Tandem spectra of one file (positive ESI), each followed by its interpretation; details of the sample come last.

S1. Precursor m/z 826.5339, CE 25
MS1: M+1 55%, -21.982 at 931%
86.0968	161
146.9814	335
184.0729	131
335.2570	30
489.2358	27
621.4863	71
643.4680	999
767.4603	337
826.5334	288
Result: C46H78NNaO8P+; most likely C46H78NO8P as [M+Na]+. No structure assigned. Class: Glycerophospholipids. Estimated probability 0.97. RT = 420 s.
Peak formulas, by exact mass: 826.5334 C46H78NNaO8P+ precursor; 767.4603 C43H69NaO8P+ (loss of C3H9N); 146.9814 C2H5NaO4P+; 86.0968 C5H12N+

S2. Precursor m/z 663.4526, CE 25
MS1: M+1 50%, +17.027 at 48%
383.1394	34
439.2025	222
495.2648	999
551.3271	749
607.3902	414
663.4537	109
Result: Neutral formula C42H63O4P ([M+H]+); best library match Tris(2,4-di-tert-butylphenyl)phosphate, SMILES CC(C)(C)c1ccc(OP(=O)(Oc2ccc(C(C)(C)C)cc2C(C)(C)C)Oc2ccc(C(C)(C)C)cc2C(C)(C)C)c(C(C)(C)C)c1. Class: Organic acids and derivatives / Organic phosphoric acids and derivatives. RT = 422 s.
Peak formulas, by exact mass: 663.4537 C42H64O4P+ precursor; 607.3902 C38H56O4P+ (loss of C4H8); 551.3271 C34H48O4P+; 495.2648 C30H40O4P+; 439.2025 C26H32O4P+

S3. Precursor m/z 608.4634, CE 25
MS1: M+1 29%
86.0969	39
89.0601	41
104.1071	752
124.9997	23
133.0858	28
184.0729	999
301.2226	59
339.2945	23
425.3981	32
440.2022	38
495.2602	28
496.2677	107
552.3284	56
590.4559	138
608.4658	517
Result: lysophosphatidylcholine; LPC 24:0; C32H66NO7P; [M+H]+. RT = 422 s.
Peak formulas, by exact mass: 608.4658 C32H67NO7P+ precursor; 590.4559 C32H65NO6P+ (loss of H2O); 184.0729 C5H15NO4P+; 104.1071 C5H14NO+

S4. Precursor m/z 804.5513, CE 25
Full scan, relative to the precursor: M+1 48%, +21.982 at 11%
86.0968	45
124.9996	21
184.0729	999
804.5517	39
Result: C46H79NO8P+; most likely C46H78NO8P as [M+H]+. No structure assigned. Class: Glycerophospholipids. Estimated probability 0.98. RT = 423 s.
Peak formulas, by exact mass: 804.5517 C46H79NO8P+ precursor; 184.0729 C5H15NO4P+; 86.0968 C5H12N+

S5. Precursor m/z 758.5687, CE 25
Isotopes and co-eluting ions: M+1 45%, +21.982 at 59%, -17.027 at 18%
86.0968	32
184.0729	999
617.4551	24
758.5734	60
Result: Level 3: PC 34:2 | C42H80NO8P | [M+H]+. RT = 423 s.
Peak formulas, by exact mass: 758.5734 C42H81NO8P+ precursor; 184.0729 C5H15NO4P+

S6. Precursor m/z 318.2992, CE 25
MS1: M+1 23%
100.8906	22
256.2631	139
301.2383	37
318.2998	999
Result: The ion is C18H40NO3+. Estimated probability 0.90. RT = 424 s.
Peak formulas, by exact mass: 318.2998 C18H40NO3+ precursor; 256.2631 C16H34NO+ (loss of C2H6O2)

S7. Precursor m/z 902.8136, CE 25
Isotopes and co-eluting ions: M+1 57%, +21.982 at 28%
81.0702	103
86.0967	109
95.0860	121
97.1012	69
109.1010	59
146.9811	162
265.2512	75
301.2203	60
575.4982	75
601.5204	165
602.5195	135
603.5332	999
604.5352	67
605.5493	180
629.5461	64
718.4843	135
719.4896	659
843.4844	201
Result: The ion is C57H108NO6+. Class: Glycerolipids. Estimated probability 0.99. RT = 424 s.
Peak formulas, by exact mass: 605.5493 C39H73O4+; 603.5332 C39H71O4+; 601.5204 C39H69O4+; 109.1010 C8H13+; 97.1012 C7H13+; 95.0860 C7H11+; 81.0702 C6H9+

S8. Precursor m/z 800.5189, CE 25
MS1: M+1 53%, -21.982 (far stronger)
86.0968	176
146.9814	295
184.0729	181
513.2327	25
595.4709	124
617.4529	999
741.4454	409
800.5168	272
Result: C44H76NNaO8P+; most likely C44H76NO8P as [M+Na]+. No structure assigned. Class: Glycerophospholipids. Estimated probability 0.92. RT = 425 s.
Peak formulas, by exact mass: 800.5168 C44H76NNaO8P+ precursor; 741.4454 C41H67NaO8P+ (loss of C3H9N); 146.9814 C2H5NaO4P+; 86.0968 C5H12N+

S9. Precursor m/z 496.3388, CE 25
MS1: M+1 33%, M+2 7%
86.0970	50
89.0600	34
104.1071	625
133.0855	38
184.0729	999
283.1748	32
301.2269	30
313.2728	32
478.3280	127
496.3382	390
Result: LPC 16:0, C24H50NO7P, [M+H]+; lysophosphatidylcholine by its class-specific fragments. RT = 425 s.
Peak formulas, by exact mass: 496.3382 C24H51NO7P+ precursor; 478.3280 C24H49NO6P+ (loss of H2O); 184.0729 C5H15NO4P+; 104.1071 C5H14NO+; 86.0970 C5H12N+

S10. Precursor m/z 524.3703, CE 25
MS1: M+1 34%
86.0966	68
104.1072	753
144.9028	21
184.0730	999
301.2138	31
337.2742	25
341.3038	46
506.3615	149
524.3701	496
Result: [M+H]+ of LPC 18:0, C26H54NO7P (rule-based lipid annotation). Branching and the place of the chain on the backbone are not determined. RT = 425 s.
Peak formulas, by exact mass: 524.3701 C26H55NO7P+ precursor; 506.3615 C26H53NO6P+ (loss of H2O); 184.0730 C5H15NO4P+; 104.1072 C5H14NO+; 86.0966 C5H12N+

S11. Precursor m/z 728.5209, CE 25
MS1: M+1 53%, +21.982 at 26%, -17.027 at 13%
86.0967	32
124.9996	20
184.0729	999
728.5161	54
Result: phosphatidylcholine; PC 32:3; C40H74NO8P; [M+H]+. RT = 425 s.
Peak formulas, by exact mass: 728.5161 C40H75NO8P+ precursor; 184.0729 C5H15NO4P+

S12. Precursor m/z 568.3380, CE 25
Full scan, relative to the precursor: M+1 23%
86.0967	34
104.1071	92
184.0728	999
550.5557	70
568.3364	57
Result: Level 3: LPC 22:6 | C30H50NO7P | [M+H]+. RT = 425 s.
Peak formulas, by exact mass: 568.3364 C30H51NO7P+ precursor; 184.0728 C5H15NO4P+; 104.1071 C5H14NO+

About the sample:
Source: Mus musculus
Mass spectrometer: Thermo Q Exactive Plus Orbitrap
Study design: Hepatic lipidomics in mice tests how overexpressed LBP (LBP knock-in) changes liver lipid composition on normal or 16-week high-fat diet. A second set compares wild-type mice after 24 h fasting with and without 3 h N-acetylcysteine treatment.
Run details: method: positive mode, reversed phase C18; material: liver; genotype: wild type; time: 3 h NAC; treatment: 24 h fasting then N-acetylcysteine
Study: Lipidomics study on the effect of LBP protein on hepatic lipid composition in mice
